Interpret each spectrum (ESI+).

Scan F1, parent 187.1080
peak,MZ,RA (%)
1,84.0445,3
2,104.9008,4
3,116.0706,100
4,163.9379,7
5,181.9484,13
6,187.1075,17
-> Likely formula C8H14N2O3 ([M+H]+, ion C8H15N2O3+). Likely class: Carboxylic acids and derivatives. Retention time: 0.7 min.
Structure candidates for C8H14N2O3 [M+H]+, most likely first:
Alanyl-proline, CC(N)C(=O)N1CCCC1C(=O)O: 0.44
1-[2-(methylamino)acetyl]pyrrolidine-2-carboxylic acid, CNCC(=O)N1CCCC1C(=O)O: 0.09
something else: 0.47
Peak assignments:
116.0706 C5H10NO2+ (loss of C3H5NO)
187.1075 precursor

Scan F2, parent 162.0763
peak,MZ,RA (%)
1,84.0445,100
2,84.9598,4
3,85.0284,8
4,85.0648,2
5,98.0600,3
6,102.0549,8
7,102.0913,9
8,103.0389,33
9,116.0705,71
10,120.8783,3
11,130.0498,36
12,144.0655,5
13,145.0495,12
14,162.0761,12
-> [M+H]+, C6H11NO4, C(=O)(CCC(N)C(=O)O)OC, Glutamic acid gamma methyl ester [level 2] No standard was run, so an isomer is possible. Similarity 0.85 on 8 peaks. Retention time: 0.7 min.
Peak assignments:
84.0445 C4H6NO+ (loss of C2H6O3)
85.0284 C4H5O2+ (loss of C2H7NO2)
98.0600 C5H8NO+ (loss of CH2O2 + H2O)
102.0549 C4H8NO2+ (*CCC(N)C(=O)O)
103.0389 C4H7O3+ (loss of C2H5NO)
116.0705 C5H10NO2+ (loss of CH2O2)
130.0498 C5H8NO3+ (loss of CH4O)
144.0655 C6H10NO3+ (loss of H2O)
145.0495 C6H9O4+ (loss of NH3)
162.0761 precursor

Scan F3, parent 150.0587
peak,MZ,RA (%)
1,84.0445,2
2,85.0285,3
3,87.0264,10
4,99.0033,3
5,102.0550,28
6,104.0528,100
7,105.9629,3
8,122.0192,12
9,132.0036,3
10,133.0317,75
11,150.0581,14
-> Best structure, with high confidence: Methionine, CSCCC(N)C(=O)O (C5H11NO2S, [M+H]+). Likely class: Carboxylic acids and derivatives. Retention time: 0.8 min.
Structure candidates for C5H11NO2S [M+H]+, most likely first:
Methionine, CSCCC(N)C(=O)O: 0.92
something else: 0.08
Peak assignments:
87.0264 C4H7S+ (loss of CH5NO2)
102.0550 C4H8NO2+ (loss of CH4S)
104.0528 C4H10NS+ (loss of CH2O2)
133.0317 C5H9O2S+ (loss of NH3)
150.0581 precursor

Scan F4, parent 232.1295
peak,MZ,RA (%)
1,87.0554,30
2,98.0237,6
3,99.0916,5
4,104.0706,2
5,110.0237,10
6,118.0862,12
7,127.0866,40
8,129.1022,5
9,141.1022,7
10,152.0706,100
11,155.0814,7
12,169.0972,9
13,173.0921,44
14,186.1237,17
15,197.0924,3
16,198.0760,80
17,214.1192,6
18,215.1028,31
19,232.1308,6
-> Likely formula C9H17N3O4 ([M+H]+, ion C9H18N3O4+). Likely class: Carboxylic acids and derivatives. Retention time: 0.9 min.
Structure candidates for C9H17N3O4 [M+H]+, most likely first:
Asn-Val, CC(C)C(NC(=O)C(N)CC(N)=O)C(=O)O: 0.32
something else: 0.68
Peak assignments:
87.0554 C3H7N2O+
98.0237 C4H4NO2+
99.0916 C5H11N2+
110.0237 C5H4NO2+
118.0862 C5H12NO2+
127.0866 C6H11N2O+
129.1022 C6H13N2O+
141.1022 C7H13N2O+ (loss of C2H5NO3)
152.0706 C8H10NO2+ (loss of CH8N2O2)
155.0814 C7H11N2O2+ (loss of C2H7NO2)
169.0972 C8H13N2O2+ (loss of CH5NO2)
173.0921 C7H13N2O3+ (loss of C2H5NO)
186.1237 C8H16N3O2+ (loss of CH2O2)
214.1192 C9H16N3O3+ (loss of H2O)
215.1028 C9H15N2O4+ (loss of NH3)
232.1308 precursor

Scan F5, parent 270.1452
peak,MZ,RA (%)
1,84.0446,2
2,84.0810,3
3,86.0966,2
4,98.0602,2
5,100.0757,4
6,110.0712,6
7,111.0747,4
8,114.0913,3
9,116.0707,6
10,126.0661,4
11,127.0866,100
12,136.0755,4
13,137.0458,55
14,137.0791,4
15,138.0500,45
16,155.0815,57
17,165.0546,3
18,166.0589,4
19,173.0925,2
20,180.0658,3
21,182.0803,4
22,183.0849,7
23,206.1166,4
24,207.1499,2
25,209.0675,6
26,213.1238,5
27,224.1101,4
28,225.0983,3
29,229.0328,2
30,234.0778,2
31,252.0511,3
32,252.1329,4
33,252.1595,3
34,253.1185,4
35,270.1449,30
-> Likely formula C12H19N3O4 ([M+H]+, ion C12H20N3O4+). Retention time: 1.1 min.
Structure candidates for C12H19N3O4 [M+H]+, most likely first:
Gly-Pro-Pro, NCC(=O)N1CCCC1C(=O)N1CCCC1C(=O)O: 0.50
something else: 0.50
Peak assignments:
110.0712 C5H8N3+
116.0707 C5H10NO2+
127.0866 C6H11N2O+
155.0815 C7H11N2O2+
213.1238 C10H17N2O3+ (loss of C2H3NO)
270.1449 precursor

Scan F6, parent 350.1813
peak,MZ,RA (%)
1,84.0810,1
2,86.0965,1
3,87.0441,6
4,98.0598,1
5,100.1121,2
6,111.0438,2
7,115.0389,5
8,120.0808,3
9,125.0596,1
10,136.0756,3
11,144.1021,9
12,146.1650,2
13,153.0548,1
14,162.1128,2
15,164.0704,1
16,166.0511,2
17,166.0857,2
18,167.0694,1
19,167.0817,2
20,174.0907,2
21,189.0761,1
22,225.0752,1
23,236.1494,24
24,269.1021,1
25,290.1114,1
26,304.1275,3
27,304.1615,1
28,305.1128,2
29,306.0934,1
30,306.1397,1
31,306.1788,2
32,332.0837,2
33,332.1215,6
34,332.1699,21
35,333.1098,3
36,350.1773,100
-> No annotation. Retention time: 1.4 min.

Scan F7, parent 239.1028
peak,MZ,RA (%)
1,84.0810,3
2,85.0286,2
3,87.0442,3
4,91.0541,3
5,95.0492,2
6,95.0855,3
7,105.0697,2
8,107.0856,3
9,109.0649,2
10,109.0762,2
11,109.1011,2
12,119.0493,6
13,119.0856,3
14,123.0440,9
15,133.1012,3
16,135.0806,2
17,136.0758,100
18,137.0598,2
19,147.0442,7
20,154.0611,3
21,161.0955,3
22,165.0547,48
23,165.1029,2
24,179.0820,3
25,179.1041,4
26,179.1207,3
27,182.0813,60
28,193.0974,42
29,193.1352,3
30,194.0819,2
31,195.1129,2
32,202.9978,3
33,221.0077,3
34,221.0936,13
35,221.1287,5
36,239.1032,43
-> C11H14N2O4, [M+H]+: Gly-Tyr or an isomer (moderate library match). NCC(=O)NC(Cc1ccc(O)cc1)C(=O)O. Belongs to Organic acids and derivatives / Carboxylic acids and derivatives. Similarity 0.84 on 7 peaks. Retention time: 1.5 min.
Peak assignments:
91.0541 C7H7+
119.0493 C8H7O+
123.0440 C7H7O2+
136.0758 C8H10NO+
147.0442 C9H7O2+ (loss of C2H8N2O2)
165.0547 C9H9O3+ (loss of C2H6N2O)
182.0813 C9H12NO3+ (loss of C2H3NO)
193.0974 C10H13N2O2+ (loss of CH2O2)
239.1032 precursor

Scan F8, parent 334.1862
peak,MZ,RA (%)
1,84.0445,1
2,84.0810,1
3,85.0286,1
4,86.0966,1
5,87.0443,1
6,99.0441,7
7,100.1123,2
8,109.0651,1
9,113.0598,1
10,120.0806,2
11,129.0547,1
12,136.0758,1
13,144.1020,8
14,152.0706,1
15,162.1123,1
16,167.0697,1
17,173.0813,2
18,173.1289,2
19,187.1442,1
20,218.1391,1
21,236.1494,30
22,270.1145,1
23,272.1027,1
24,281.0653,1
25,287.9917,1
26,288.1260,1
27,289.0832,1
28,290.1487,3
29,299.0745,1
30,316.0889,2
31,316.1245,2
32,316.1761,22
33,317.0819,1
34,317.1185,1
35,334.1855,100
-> Formula only (level 4): C15H27NO7, [M+H]+. Retention time: 1.5 min.
Peak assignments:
86.0966 C5H12N+
99.0441 C5H7O2+
100.1123 C6H14N+
120.0806 C8H10N+
144.1020 C7H14NO2+
173.0813 C8H13O4+
236.1494 C10H22NO5+ (loss of C5H6O2)
316.1761 C15H26NO6+ (loss of H2O)
334.1855 precursor

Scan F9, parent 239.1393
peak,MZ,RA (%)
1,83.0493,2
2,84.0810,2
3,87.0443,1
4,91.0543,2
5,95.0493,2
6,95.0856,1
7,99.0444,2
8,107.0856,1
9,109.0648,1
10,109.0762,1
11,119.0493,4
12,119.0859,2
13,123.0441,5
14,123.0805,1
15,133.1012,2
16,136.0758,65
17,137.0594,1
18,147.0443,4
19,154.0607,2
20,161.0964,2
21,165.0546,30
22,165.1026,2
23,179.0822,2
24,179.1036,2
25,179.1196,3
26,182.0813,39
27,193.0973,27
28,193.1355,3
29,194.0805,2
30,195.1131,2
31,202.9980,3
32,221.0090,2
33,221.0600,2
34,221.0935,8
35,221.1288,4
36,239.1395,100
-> Likely formula C12H18N2O3 ([M+H]+, ion C12H19N2O3+). Retention time: 1.5 min.
Peak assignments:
119.0493 C8H7O+
123.0441 C7H7O2+
136.0758 C8H10NO+
147.0443 C9H7O2+ (loss of C3H12N2O)
165.0546 C9H9O3+ (loss of C3H10N2)
182.0813 C9H12NO3+ (loss of C3H7N)
193.0973 C10H13N2O2+ (loss of C2H6O)
221.1288 C12H17N2O2+ (loss of H2O)
239.1395 precursor

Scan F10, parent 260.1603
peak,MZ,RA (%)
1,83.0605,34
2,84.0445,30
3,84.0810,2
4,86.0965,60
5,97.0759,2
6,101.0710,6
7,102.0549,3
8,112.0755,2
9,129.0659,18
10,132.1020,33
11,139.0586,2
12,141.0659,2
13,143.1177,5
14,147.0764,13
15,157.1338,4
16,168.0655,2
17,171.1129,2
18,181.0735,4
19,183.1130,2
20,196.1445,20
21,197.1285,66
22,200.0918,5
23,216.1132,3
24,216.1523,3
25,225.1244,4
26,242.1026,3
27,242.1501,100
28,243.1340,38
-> Likely formula C11H21N3O4 ([M+H]+, ion C11H22N3O4+). Likely class: Carboxylic acids and derivatives. Retention time: 1.8 min.
Structure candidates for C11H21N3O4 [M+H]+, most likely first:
Gln-Ile, CCC(C)C(NC(=O)C(N)CCC(N)=O)C(=O)O: 0.10
Gln-Leu, CC(C)CC(NC(=O)C(N)CCC(N)=O)C(=O)O: 0.06
something else: 0.84
Peak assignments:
83.0605 C4H7N2+
84.0445 C4H6NO+
86.0965 C5H12N+
101.0710 C4H9N2O+
129.0659 C5H9N2O2+
132.1020 C6H14NO2+
143.1177 C7H15N2O+
147.0764 C5H11N2O3+
157.1338 C8H17N2O+
196.1445 C10H18N3O+ (loss of CH2O2 + H2O)
197.1285 C10H17N2O2+ (loss of CH5NO2)
200.0918 C9H14NO4+ (loss of C2H8N2)
242.1501 C11H20N3O3+ (loss of H2O)
243.1340 C11H19N2O4+ (loss of NH3)

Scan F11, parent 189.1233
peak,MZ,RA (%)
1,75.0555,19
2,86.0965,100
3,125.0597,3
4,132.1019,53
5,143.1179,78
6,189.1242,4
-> Likely formula C8H16N2O3 ([M+H]+, ion C8H17N2O3+). Likely class: Carboxylic acids and derivatives. Retention time: 1.8 min.
Structure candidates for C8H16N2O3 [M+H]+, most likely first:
Gly-Ile, CCC(C)C(NC(=O)CN)C(=O)O: 0.16
Gly-Leu, CC(C)CC(NC(=O)CN)C(=O)O: 0.12
something else: 0.72
Peak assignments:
75.0555 C2H7N2O+
86.0965 C5H12N+
132.1019 C6H14NO2+ (loss of C2H3NO)
143.1179 C7H15N2O+ (loss of CH2O2)
189.1242 precursor

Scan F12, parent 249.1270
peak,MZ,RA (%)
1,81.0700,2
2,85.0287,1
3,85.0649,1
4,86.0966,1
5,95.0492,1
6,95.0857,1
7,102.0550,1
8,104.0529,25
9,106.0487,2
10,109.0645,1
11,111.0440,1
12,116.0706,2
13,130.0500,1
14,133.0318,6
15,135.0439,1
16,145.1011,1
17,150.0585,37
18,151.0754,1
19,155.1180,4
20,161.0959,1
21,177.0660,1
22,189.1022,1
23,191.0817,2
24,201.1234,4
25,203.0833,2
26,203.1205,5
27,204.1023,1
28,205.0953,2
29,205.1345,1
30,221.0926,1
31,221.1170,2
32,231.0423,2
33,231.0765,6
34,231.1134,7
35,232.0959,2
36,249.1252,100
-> Likely formula C10H20N2O3S ([M+H]+, ion C10H21N2O3S+). Likely class: Carboxylic acids and derivatives. Retention time: 2.0 min.
Peak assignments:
81.0700 C6H9+
104.0529 C4H10NS+
116.0706 C5H10NO2+
133.0318 C5H9O2S+
150.0585 C5H12NO2S+ (loss of C5H9NO)
155.1180 C8H15N2O+ (loss of C2H6O2S)
201.1234 C9H17N2O3+ (loss of CH4S)
203.1205 C9H19N2OS+ (loss of CH2O2)
249.1252 precursor

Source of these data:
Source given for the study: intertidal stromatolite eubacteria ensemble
MS platform: Q Exactive
Sample: site: S7; setting: stromatolite barrage pool; material: pool water (dissolved organic matter); method: C18 reverse phase, positive ESI, Q Exactive; extract: methanol (100%)
Study: South African (Nov 2018) stromatolites Dissolved Organic Matter analysis of Schoenmakerskop barrage pool
